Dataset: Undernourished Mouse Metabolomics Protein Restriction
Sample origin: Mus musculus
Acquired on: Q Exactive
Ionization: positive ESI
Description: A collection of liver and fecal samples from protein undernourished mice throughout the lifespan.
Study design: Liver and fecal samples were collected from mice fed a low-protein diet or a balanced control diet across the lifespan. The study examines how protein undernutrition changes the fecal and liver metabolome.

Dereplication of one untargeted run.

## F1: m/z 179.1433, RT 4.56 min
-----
(179.1428,100.0) = C12H19O+ precursor
(161.1324,73.4) = C12H17+ (H2O lost)
(81.0698,59.1) = C6H9+ (C6H10O lost)
(95.0855,52.6) = C7H11+ (C5H8O lost)
(119.0855,43.2) = C9H11+ (C3H8O lost)
(135.1166,28.5) = C10H15+ (C2H4O lost)
(93.0698,27.3) = C7H9+ (C5H10O lost)
(67.0543,24.3) = C5H7+
(133.1010,23.6) = C10H13+ (C2H6O lost)
(91.0541,23.3) = C7H7+ (C5H12O lost)
(105.0698,21.0) = C8H9+ (C4H10O lost)
(79.0541,19.1) = C6H7+
(97.0647,15.2) = C6H9O+ (C6H10 lost)
(121.1011,14.7) = C9H13+ (C3H6O lost)
(107.0854,11.0) = C8H11+ (C4H8O lost)
(57.0336,6.9) = C3H5O+
(123.0803,6.6) = C8H11O+ (C4H8 lost)
(69.0698,5.4) = C5H9+
-----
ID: Level 3: related to the [M+H-2H2O]+ ion of 12-Hydroxy lauric acid, O=C(O)CCCCCCCCCCCO, with -H2 (-2.0157 Da). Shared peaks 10, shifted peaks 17. That gives C12H19O+. The scaffold is a hypothesis.

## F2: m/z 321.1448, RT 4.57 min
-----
(304.1174,100.0) = C16H18NO5+ (NH3 lost)
(257.1281,88.2) = C15H17N2O2+ (CH2O2 + H2O lost)
(258.1120,74.0) = C15H16NO3+ (CH5NO2 lost)
(303.1334,67.8) = C16H19N2O4+ (H2O lost)
(285.1231,25.8) = C16H17N2O3+ (2 H2O lost)
(229.1328,24.2) = C14H17N2O+ (C2H4O4 lost)
(267.1582,21.0)
(164.0703,20.1) = C9H10NO2+
(268.1617,16.0)
(230.1175,13.4) = C14H16NO2+ (C2H5NO3 lost)
(67.0542,12.2) = C5H7+
(122.0597,10.9) = C7H8NO+
(105.0700,10.4) = C8H9+
(138.0911,10.3) = C8H12NO+
(81.0697,9.9) = C6H9+
(91.0542,8.6) = C7H7+
(286.1072,7.9) = C16H16NO4+ (H2O + NH3 lost)
(212.1063,7.9) = C14H14NO+
-----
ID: The ion is C16H21N2O5+. Confidence 1.00.

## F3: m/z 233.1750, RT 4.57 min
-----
(95.0854,100.0) = C7H11+
(161.1322,99.7) = C12H17+ (H8O4 lost)
(81.0698,84.1) = C6H9+
(179.1428,71.7) = C12H19O+ (3 H2O lost)
(197.1534,53.0) = C12H21O2+ (2 H2O lost)
(119.0855,39.7) = C9H11+
(133.1011,35.5) = C10H13+
(67.0542,30.5) = C5H7+
(97.0647,26.8) = C6H9O+
(105.0698,24.6) = C8H9+
(55.0544,24.1) = C4H7+
(83.0854,23.1) = C6H11+
(69.0698,22.9) = C5H9+
(91.0542,22.8) = C7H7+
(85.0647,22.7) = C5H9O+
(137.1324,19.6) = C10H17+ (C2H8O4 lost)
(93.0698,19.4) = C7H9+
(135.1167,18.2) = C10H15+ (C2H10O4 lost)
-----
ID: C12H25O4+; most likely C12H24O4 as [M+H]+. No structure assigned. Confidence 0.99.
Possible structures for C12H24O4 [M+H]+ (probability): 11,12-dihydroxydodecanoic acid, O=C(O)CCCCCCCCCC(O)CO, p=0.04 | O=C(O)CCCCC(O)CCCCCCO (in silico), p=0.03 | O=C(O)CCCCCC(O)CCCCCO (in silico), p=0.03 | not listed, p=0.90

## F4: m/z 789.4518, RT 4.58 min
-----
(70.0651,100.0) = C4H8N+
(120.0807,69.7) = C8H10N+
(86.0963,49.7) = C5H12N+
(72.0807,32.3) = C4H10N+
(472.2762,28.8) = C21H38N5O7+
(167.0815,27.8) = C8H11N2O2+
(185.0919,21.1) = C8H13N2O3+
(143.1179,17.3) = C7H15N2O+
(157.0970,16.2) = C7H13N2O2+
(597.3398,12.7)
(280.1654,10.4) = C14H22N3O3+
(615.3489,9.1) = C31H47N6O7+
(298.1763,7.9)
(714.4183,7.6) = C36H56N7O8+ (C2H5NO2 lost)
(619.3439,7.4) = C30H47N6O8+
(397.2430,6.7)
(84.0807,6.5) = C5H10N+
(173.1283,6.3) = C8H17N2O2+
-----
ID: C38H61N8O10+; most likely C38H60N8O10 as [M+H]+. No structure assigned. Confidence 0.96.

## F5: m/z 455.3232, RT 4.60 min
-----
(70.0651,100.0) = C4H8N+
(229.1543,80.5) = C11H21N2O3+
(86.0963,39.0) = C5H12N+
(199.1803,7.3) = C11H23N2O+
(227.1752,4.1) = C12H23N2O2+
(180.1019,2.9)
(183.1488,2.6)
-----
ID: The ion is C23H43N4O5+. Confidence 1.00.

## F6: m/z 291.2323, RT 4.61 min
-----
(255.2103,100.0) = C19H27+ (2 H2O lost)
(81.0698,51.6) = C6H9+
(107.0854,37.8) = C8H11+
(273.2208,34.3) = C19H29O+ (H2O lost)
(79.0541,28.0) = C6H7+
(105.0698,26.4) = C8H9+
(93.0698,26.3) = C7H9+
(95.0854,22.7) = C7H11+
(145.1010,21.9) = C11H13+
(159.1165,19.7) = C12H15+
(119.0855,19.6) = C9H11+
(273.1844,18.6)
(91.0541,18.4) = C7H7+
(67.0543,18.0) = C5H7+
(109.0646,17.6) = C7H9O+
(131.0854,15.4) = C10H11+
(109.1010,15.1) = C8H13+
(173.1325,13.8) = C13H17+
-----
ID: C19H31O2+; most likely C19H30O2 as [M+H]+. No structure assigned. Confidence 0.91.
Possible structures for C19H30O2 [M+H]+ (probability): Androsterone, CC12CCC3C(CCC4CC(O)CCC43C)C1CCC2=O, p=0.23 | CC12CCC(O)CC1CCC1C3CCC(=O)CC3CCC12, p=0.06 | 3-Hydroxyandrostan-16-one, CC12CCC3C(CCC4CC(O)CCC43C)C1CC(=O)C2, p=0.06 | CC12CCC3C(CCC4(C)C(=O)CCC34)C1CCC(O)C2, p=0.03 | not listed, p=0.62

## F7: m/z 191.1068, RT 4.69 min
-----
(163.1115,100.0) = C11H15O+ (CO lost)
(191.1064,92.7) = C12H15O2+ precursor
(145.1010,47.1) = C11H13+ (CH2O2 lost)
(107.0854,35.4) = C8H11+ (C4H4O2 lost)
(173.0961,34.9) = C12H13O+ (H2O lost)
(93.0698,33.3) = C7H9+ (C5H6O2 lost)
(121.1009,28.2) = C9H13+ (C3H2O2 lost)
(131.0854,28.1) = C10H11+ (C2H4O2 lost)
(79.0541,25.4) = C6H7+
(91.0541,20.8) = C7H7+
(135.1167,20.4) = C10H15+ (C2O2 lost)
(67.0542,19.2) = C5H7+
(119.0854,17.0) = C9H11+ (C3H4O2 lost)
(81.0697,16.5) = C6H9+
(149.0961,16.1) = C10H13O+ (C2H2O lost)
(105.0697,12.4) = C8H9+ (C4H6O2 lost)
(117.0699,12.0) = C9H9+ (C3H6O2 lost)
(147.1165,11.7) = C11H15+ (CO2 lost)
-----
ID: The ion is C12H15O2+. Confidence 1.00.

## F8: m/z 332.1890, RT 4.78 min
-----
(255.1587,100.0) = C14H23O4+ (C2H7NS lost)
(81.0698,99.4) = C6H9+
(219.1378,94.4) = C14H19O2+
(315.1620,85.6) = C16H27O4S+ (NH3 lost)
(95.0854,71.6) = C7H11+
(237.1482,70.7) = C14H21O3+ (C2H9NOS lost)
(93.0698,65.8) = C7H9+
(173.1323,65.3) = C13H17+
(67.0543,47.9) = C5H7+
(332.1888,47.9) = C16H30NO4S+ precursor
(79.0541,42.9) = C6H7+
(131.0854,42.3) = C10H11+
(201.1274,35.8) = C14H17O+
(191.1428,35.6) = C13H19O+
(107.0855,35.0) = C8H11+
(149.1324,33.2) = C11H17+
(135.0804,31.7) = C9H11O+
(91.0540,31.2) = C7H7+
-----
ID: The ion is C16H30NO4S+. Confidence 0.90.

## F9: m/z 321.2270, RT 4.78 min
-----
(249.1845,100.0) = C16H25O2+ (H8O4 lost)
(81.0698,100.0) = C6H9+
(67.0542,91.8) = C5H7+
(267.1953,84.8) = C16H27O3+ (3 H2O lost)
(189.1635,75.0) = C14H21+
(304.1172,74.7)
(258.1124,68.8)
(109.0647,66.5) = C7H9O+
(93.0697,64.5) = C7H9+
(79.0541,60.6) = C6H7+
(69.0698,59.9) = C5H9+
(95.0854,55.7) = C7H11+
(119.0855,50.3) = C9H11+
(91.0541,50.2) = C7H7+
(133.1012,42.7) = C10H13+
(225.1847,41.8) = C14H25O2+ (C2H8O4 lost)
(55.0544,39.5) = C4H7+
(137.0596,35.2) = C8H9O2+
-----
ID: C16H33O6+; most likely C16H32O6 as [M+H]+. No structure assigned. Confidence 0.98.

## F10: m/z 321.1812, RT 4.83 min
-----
(108.0806,100.0) = C7H10N+
(150.0912,80.5) = C9H12NO+
(168.1017,79.1) = C9H14NO2+
(136.0755,45.8) = C8H10NO+
(83.0853,45.7) = C6H11+
(178.0860,41.5) = C10H12NO2+
(303.1694,39.8) = C17H23N2O3+ (H2O lost)
(126.0912,38.6) = C7H12NO+
(55.0544,32.9) = C4H7+
(275.1747,29.5) = C16H23N2O2+ (CH2O2 lost)
(196.0966,27.3) = C10H14NO3+
(321.1797,16.6) = C17H25N2O4+ precursor
(81.0697,13.9) = C6H9+
(249.1844,12.0) = C16H25O2+ (CN2O2 lost)
(267.1949,11.8)
(293.1854,10.6) = C16H25N2O3+ (CO lost)
(189.1635,10.3) = C14H21+
(67.0543,10.2) = C5H7+
-----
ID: C17H25N2O4+; most likely C17H24N2O4 as [M+H]+. No structure assigned. Confidence 0.88.

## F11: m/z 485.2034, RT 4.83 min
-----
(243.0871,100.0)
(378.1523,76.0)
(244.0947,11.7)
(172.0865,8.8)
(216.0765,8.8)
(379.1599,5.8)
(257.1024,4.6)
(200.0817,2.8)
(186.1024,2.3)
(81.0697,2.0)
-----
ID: No annotation.

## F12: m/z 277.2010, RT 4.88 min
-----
(93.0698,100.0) = C7H9+
(223.1688,99.3) = C14H23O2+ (3 H2O lost)
(121.1010,94.7) = C9H13+
(177.1635,84.8) = C13H21+
(95.0854,78.3) = C7H11+
(81.0698,77.9) = C6H9+
(205.1585,72.1) = C14H21O+ (H8O4 lost)
(67.0542,63.7) = C5H7+
(79.0541,59.5) = C6H7+
(107.0854,57.2) = C8H11+
(55.0544,53.1) = C4H7+
(241.1791,43.8) = C14H25O3+ (2 H2O lost)
(187.1479,42.2) = C14H19+ (H10O5 lost)
(69.0699,38.6) = C5H9+
(109.1012,35.3) = C8H13+
(135.1168,31.6) = C10H15+
(163.1482,27.7) = C12H19+
(71.0491,25.6) = C4H7O+
-----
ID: C14H29O5+; most likely C14H28O5 as [M+H]+. No structure assigned. Confidence 0.99.

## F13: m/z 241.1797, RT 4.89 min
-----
(121.1011,100.0) = C9H13+
(93.0698,96.6) = C7H9+
(177.1637,74.5) = C13H21+ (CH2O2 + H2O lost)
(95.0854,71.6) = C7H11+
(81.0698,69.3) = C6H9+
(55.0545,69.1) = C4H7+
(67.0543,55.7) = C5H7+
(107.0855,51.2) = C8H11+
(79.0542,50.5) = C6H7+
(205.1585,40.6) = C14H21O+ (2 H2O lost)
(223.1688,35.3) = C14H23O2+ (H2O lost)
(69.0699,34.5) = C5H9+
(109.1011,31.8) = C8H13+
(187.1480,31.4) = C14H19+ (3 H2O lost)
(135.1168,30.9) = C10H15+
(241.1793,23.7) = C14H25O3+ precursor
(101.0594,18.2)
(91.0540,17.7) = C7H7+
-----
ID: Level 3: related to the [M+H]+ ion of 2-(7-hydroxy-6-methyloctyl)-2H-furan-5-one, CC(O)C(C)CCCCCC1C=CC(=O)O1, with +CH2 (+14.0157 Da). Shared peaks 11, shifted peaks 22. That gives C14H24O3 ([M+H]+). Likely change: one more CH2 (methylated form or homolog). The scaffold is a hypothesis. Co-elutes with F12, which gives this ion as a fragment: possibly formed in the source.

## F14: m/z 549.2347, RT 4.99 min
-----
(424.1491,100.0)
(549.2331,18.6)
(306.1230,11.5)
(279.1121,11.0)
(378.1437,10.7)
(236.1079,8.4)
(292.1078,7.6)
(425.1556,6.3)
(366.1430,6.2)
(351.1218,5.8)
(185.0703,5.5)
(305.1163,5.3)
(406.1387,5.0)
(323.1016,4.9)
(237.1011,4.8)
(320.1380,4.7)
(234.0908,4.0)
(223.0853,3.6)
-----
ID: Unassigned.

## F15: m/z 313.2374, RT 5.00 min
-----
(277.2153,100.0) = C18H29O2+ (2 H2O lost)
(81.0697,90.4) = C6H9+
(295.2269,78.3) = C18H31O3+ (H2O lost)
(95.0854,72.0) = C7H11+
(67.0542,70.0) = C5H7+
(93.0698,64.9) = C7H9+
(79.0541,59.0) = C6H7+
(107.0854,48.8) = C8H11+
(91.0541,45.2) = C7H7+
(121.1010,41.0) = C9H13+
(69.0698,38.6) = C5H9+
(119.0853,37.8) = C9H11+
(105.0698,34.5) = C8H9+
(55.0544,33.2) = C4H7+
(109.1009,29.3) = C8H13+
(133.1011,28.7) = C10H13+
(99.0804,28.1) = C6H11O+
(135.1167,27.0) = C10H15+
-----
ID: The ion is C18H33O4+. Confidence 1.00.

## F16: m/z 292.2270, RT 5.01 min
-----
(292.2265,100.0) = C18H30NO2+ precursor
(274.2159,32.6) = C18H28NO+ (H2O lost)
(120.0806,12.2) = C8H10N+
(246.2210,7.9) = C17H28N+ (CH2O2 lost)
(163.1351,6.1) = C11H17N+•
(176.1429,5.1) = C12H18N+
(167.0893,4.7)
(166.0861,4.2) = C9H12NO2+
(107.0730,4.2) = C7H9N+•
(134.0961,1.8) = C9H12N+
(121.0883,1.7)
(190.1591,1.6) = C13H20N+
(79.0541,1.1)
(274.1927,1.1)
(81.0697,1.0)
(106.0649,1.0)
(67.0542,0.9)
(95.0854,0.9)
-----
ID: C18H30NO2+; most likely C18H29NO2 as [M+H]+. No structure assigned. Confidence 0.95.

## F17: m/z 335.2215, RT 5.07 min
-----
(101.0596,100.0) = C5H9O2+
(55.0545,81.9) = C4H7+
(111.0439,78.6) = C6H7O2+
(83.0490,64.9) = C5H7O+
(129.0546,42.6) = C6H9O3+
(147.0803,28.3) = C10H11O+
(79.0541,26.9) = C6H7+
(93.0697,23.6) = C7H9+
(91.0541,23.3) = C7H7+
(81.0334,22.9)
(121.0646,22.1) = C8H9O+
(119.0854,20.2) = C9H11+
(317.2099,19.9) = C20H29O3+ (H2O lost)
(181.0856,19.8) = C10H13O3+
(59.0493,16.7)
(81.0698,16.4) = C6H9+
(105.0698,16.2) = C8H9+
(67.0543,16.1) = C5H7+
-----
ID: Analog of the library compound (CCC=CCC(O)C=CC1C(O)CC2OC(=CCCCC(=O)O)CC21); mass difference -15.9949, -O. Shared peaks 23, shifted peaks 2. That gives C20H30O4 ([M+H]+). The link is tentative.

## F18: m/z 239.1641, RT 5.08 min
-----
(193.1585,100.0) = C13H21O+ (CH2O2 lost)
(221.1532,81.2) = C14H21O2+ (H2O lost)
(239.1633,60.6) = C14H23O3+ precursor
(97.0647,45.0) = C6H9O+
(123.0801,29.0) = C8H11O+
(95.0854,27.1) = C7H11+
(67.0543,26.3) = C5H7+
(113.0595,23.0) = C6H9O2+
(109.1011,20.7) = C8H13+
(125.0596,18.4) = C7H9O2+
(81.0698,16.2) = C6H9+
(79.0541,15.6) = C6H7+
(55.0180,15.3) = C3H3O+
(119.0856,14.8) = C9H11+
(127.1115,14.7) = C8H15O+
(99.0805,13.2) = C6H11O+
(93.0698,13.2) = C7H9+
(71.0856,13.1) = C5H11+
-----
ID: The ion is C14H23O3+. Confidence 1.00.

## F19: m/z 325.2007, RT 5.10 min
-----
(289.1792,100.0) = C18H25O3+ (2 H2O lost)
(83.0490,86.6) = C5H7O+
(95.0855,73.9) = C7H11+
(91.0541,57.1) = C7H7+
(67.0542,55.7) = C5H7+
(325.1994,53.8) = C18H29O5+ precursor
(81.0698,53.4) = C6H9+
(55.0544,52.8) = C4H7+
(93.0697,50.9) = C7H9+
(79.0541,48.4) = C6H7+
(307.1887,45.6)
(271.1687,44.3) = C18H23O2+ (3 H2O lost)
(105.0698,42.5) = C8H9+
(261.1849,40.8)
(119.0855,40.4) = C9H11+
(107.0854,39.5) = C8H11+
(131.0856,35.5) = C10H11+
(69.0698,28.7) = C5H9+
-----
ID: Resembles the [M+H-H2O]+ spectrum of FA 18:2;O3 (m/z 311.2217); the precursor differs by +O -H2. 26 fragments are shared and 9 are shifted. Ion formula C18H29O5+. Likely change: CH2 oxidized to a carbonyl. Treat the relationship as a lead only.

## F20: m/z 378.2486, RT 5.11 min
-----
(87.0440,100.0) = C4H7O2+
(81.0697,57.4) = C6H9+
(95.0855,50.9) = C7H11+
(67.0542,42.7) = C5H7+
(93.0698,37.9) = C7H9+
(307.1895,34.6) = C18H27O4+ (H9NO3 lost)
(325.1999,32.0) = C18H29O5+ (2 H2O + NH3 lost)
(55.0544,31.2) = C4H7+
(289.1802,31.2) = C18H25O3+ (H11NO4 lost)
(222.0582,29.8)
(79.0541,29.3) = C6H7+
(107.0854,28.4) = C8H11+
(123.0802,28.1) = C8H11O+
(83.0854,27.3) = C6H11+
(69.0699,26.8) = C5H9+
(91.0542,23.8) = C7H7+
(111.0805,23.6) = C7H11O+
(105.0698,21.7) = C8H9+
-----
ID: C18H36NO7+; most likely C18H32O7 as [M+NH4]+. No structure assigned. Confidence 0.93.

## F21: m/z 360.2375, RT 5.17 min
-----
(95.0854,100.0) = C7H11+
(289.1794,80.8) = C18H25O3+ (H9NO3 lost)
(307.1900,78.3) = C18H27O4+ (2 H2O + NH3 lost)
(86.0963,69.8)
(81.0698,67.2) = C6H9+
(132.1018,54.9)
(67.0543,49.2) = C5H7+
(237.1847,44.2) = C15H25O2+
(109.1011,42.4) = C8H13+
(93.0698,39.4) = C7H9+
(107.0854,35.5) = C8H11+
(119.0854,27.9) = C9H11+
(79.0542,26.3) = C6H7+
(55.0545,26.1) = C4H7+
(261.1843,25.9) = C17H25O2+ (CH9NO4 lost)
(325.2003,25.9) = C18H29O5+ (H2O + NH3 lost)
(105.0698,25.8) = C8H9+
(279.1954,23.3) = C17H27O3+ (CH7NO3 lost)
-----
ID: The ion is C18H34NO6+. Confidence 1.00.

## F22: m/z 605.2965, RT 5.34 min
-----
(180.1017,100.0) = C10H14NO2+
(303.1697,46.5) = C17H23N2O3+
(166.0861,41.0) = C9H12NO2+
(289.1544,33.6) = C16H21N2O3+
(148.0756,20.8) = C9H10NO+
(124.0757,18.4) = C7H10NO+
(303.1335,18.0) = C16H19N2O4+
(229.1331,14.1) = C14H17N2O+
(301.1529,11.4)
(138.0915,9.0) = C8H12NO+
(243.1117,8.6) = C14H15N2O2+
(291.1696,8.1) = C16H23N2O3+
(228.0887,6.7)
(106.0651,6.2) = C7H8N+
(285.1234,5.8) = C16H17N2O3+
(271.1438,5.0) = C16H19N2O2+
(120.0807,4.9) = C8H10N+
(315.1330,4.7) = C17H19N2O4+
-----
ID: C33H41N4O7+; most likely C33H40N4O7 as [M+H]+. No structure assigned. Likely class: Tetrapyrroles and derivatives. Confidence 0.91.

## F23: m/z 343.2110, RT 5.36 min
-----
(221.1531,100.0) = C14H21O2+
(239.1639,72.0) = C14H23O3+
(193.1588,67.6) = C13H21O+
(95.0855,59.8) = C7H11+
(79.0541,56.5) = C6H7+
(81.0698,47.8) = C6H9+
(67.0542,47.2) = C5H7+
(87.0440,46.9) = C4H7O2+
(99.0803,41.3) = C6H11O+
(71.0855,38.4) = C5H11+
(97.0648,34.7) = C6H9O+
(123.0803,34.4) = C8H11O+
(289.1792,34.2) = C18H25O3+ (3 H2O lost)
(105.0697,32.5) = C8H9+
(307.1902,32.3) = C18H27O4+ (2 H2O lost)
(93.0699,31.4) = C7H9+
(107.0854,30.9) = C8H11+
(55.0545,27.0) = C4H7+
-----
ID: The ion is C18H31O6+. Confidence 1.00.

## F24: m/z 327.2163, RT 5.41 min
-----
(291.1949,100.0) = C18H27O3+ (2 H2O lost)
(81.0697,57.1) = C6H9+
(95.0855,56.1) = C7H11+
(93.0699,46.8) = C7H9+
(67.0542,45.3) = C5H7+
(79.0541,44.1) = C6H7+
(273.1844,39.7) = C18H25O2+ (3 H2O lost)
(55.0544,38.5) = C4H7+
(91.0541,35.1) = C7H7+
(123.0804,33.3) = C8H11O+
(107.0854,33.3) = C8H11+
(69.0699,31.2) = C5H9+
(105.0698,28.5) = C8H9+
(121.1013,26.4) = C9H13+
(99.0803,24.4) = C6H11O+
(109.1010,24.2) = C8H13+
(309.2054,23.9) = C18H29O4+ (H2O lost)
(119.0858,22.1) = C9H11+
-----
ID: The ion is C18H31O5+. Confidence 1.00.

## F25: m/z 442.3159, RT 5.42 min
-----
(371.2572,100.0) = C24H35O3+ (H9NO3 lost)
(389.2679,49.5) = C24H37O4+ (2 H2O + NH3 lost)
(145.1011,13.6) = C11H13+
(105.0699,11.3) = C8H9+
(95.0854,11.0) = C7H11+
(119.0854,11.0) = C9H11+
(81.0698,10.8) = C6H9+
(107.0854,10.6) = C8H11+
(159.1166,10.5) = C12H15+
(93.0698,9.1) = C7H9+
(213.1633,8.9) = C16H21+
(171.1169,8.8) = C13H15+
(133.1011,8.5) = C10H13+
(199.1481,8.4) = C15H19+
(353.2472,7.9) = C24H33O2+ (H11NO4 lost)
(147.1167,6.7) = C11H15+
(157.1010,6.4) = C12H13+
(109.1012,6.0) = C8H13+
-----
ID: The ion is C24H44NO6+. Confidence 1.00.

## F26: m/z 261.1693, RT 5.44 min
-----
(111.0440,100.0) = C6H7O2+
(55.0544,89.6) = C4H7+
(143.0701,64.9) = C7H11O3+
(83.0854,53.6) = C6H11+
(115.0753,51.4) = C6H11O2+
(161.0806,38.5) = C7H13O4+
(129.0545,37.2) = C6H9O3+
(83.0491,30.1) = C5H7O+
(73.0647,26.7) = C4H9O+
(101.0595,20.3) = C5H9O2+
(229.1432,18.4) = C12H21O4+ (CH4O lost)
(211.1329,17.0) = C12H19O3+ (CH6O2 lost)
(147.0652,11.7) = C6H11O4+
(97.0647,11.1) = C6H9O+
(101.0960,7.9) = C6H13O+
(81.0697,6.6) = C6H9+
(147.1164,5.6) = C11H15+
(141.0911,4.8) = C8H13O2+
-----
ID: C13H25O5+; most likely C13H24O5 as [M+H]+. No structure assigned. Confidence 1.00.
Possible structures for C13H24O5 [M+H]+ (probability): 6-O-(6-hydroxyhexyl) 1-O-methyl hexanedioate, COC(=O)CCCCC(=O)OCCCCCCO, p=0.45 | O=C(O)CCCCCC(=O)OCCCCCCO (in silico), p=0.06 | not listed, p=0.49

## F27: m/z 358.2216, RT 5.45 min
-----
(322.2010,100.0) = C18H28NO4+ (2 H2O lost)
(224.1278,59.3) = C12H18NO3+
(340.2122,55.7) = C18H30NO5+ (H2O lost)
(71.0854,40.2) = C5H11+
(260.1495,34.0) = C12H22NO5+ (C6H10O lost)
(305.1740,32.0) = C18H25O4+ (2 H2O + NH3 lost)
(95.0855,30.4) = C7H11+
(182.1176,26.9) = C10H16NO2+
(287.1638,26.9) = C18H23O3+ (H9NO3 lost)
(81.0698,25.3) = C6H9+
(67.0542,25.0) = C5H7+
(93.0699,24.2) = C7H9+
(323.1838,23.8) = C18H27O5+ (H2O + NH3 lost)
(116.1068,22.2) = C6H14NO+
(178.1223,22.0) = C11H16NO+
(79.0539,21.5) = C6H7+
(119.0857,21.3) = C9H11+
(91.0540,19.8) = C7H7+
-----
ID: C18H32NO6+; most likely C18H31NO6 as [M+H]+. No structure assigned. Confidence 0.70.

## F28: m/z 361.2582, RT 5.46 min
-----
(289.2157,100.0) = C19H29O2+ (H8O4 lost)
(67.0542,60.7) = C5H7+
(307.2258,57.2) = C19H31O3+ (3 H2O lost)
(81.0698,56.7) = C6H9+
(95.0854,50.5) = C7H11+
(93.0698,39.9) = C7H9+
(91.0541,38.8) = C7H7+
(79.0541,35.8) = C6H7+
(109.1010,32.4) = C8H13+
(105.0698,31.0) = C8H9+
(107.0854,30.9) = C8H11+
(119.0855,30.5) = C9H11+
(133.1010,26.6) = C10H13+
(69.0698,26.4) = C5H9+
(55.0545,25.5) = C4H7+
(121.1011,25.5) = C9H13+
(147.1165,25.4) = C11H15+
(275.2000,23.3) = C18H27O2+ (CH10O4 lost)
-----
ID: C19H37O6+; most likely C19H36O6 as [M+H]+. No structure assigned. Confidence 0.93.

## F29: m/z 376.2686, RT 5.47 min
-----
(323.2205,100.0) = C19H31O4+ (2 H2O + NH3 lost)
(305.2100,65.9) = C19H29O3+ (H9NO3 lost)
(81.0698,35.4) = C6H9+
(95.0854,29.5) = C7H11+
(67.0543,29.0) = C5H7+
(287.2000,27.9) = C19H27O2+ (H11NO4 lost)
(93.0698,26.6) = C7H9+
(79.0541,24.3) = C6H7+
(55.0544,23.1) = C4H7+
(107.0854,22.3) = C8H11+
(109.1012,19.2) = C8H13+
(323.1848,17.7)
(91.0541,17.1) = C7H7+
(83.0854,17.0) = C6H11+
(97.1011,16.9) = C7H13+
(121.1010,16.8) = C9H13+
(123.0803,16.2) = C8H11O+
(125.0961,15.6) = C8H13O+
-----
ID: C19H38NO6+; most likely C19H34O6 as [M+NH4]+. No structure assigned. Confidence 0.95.
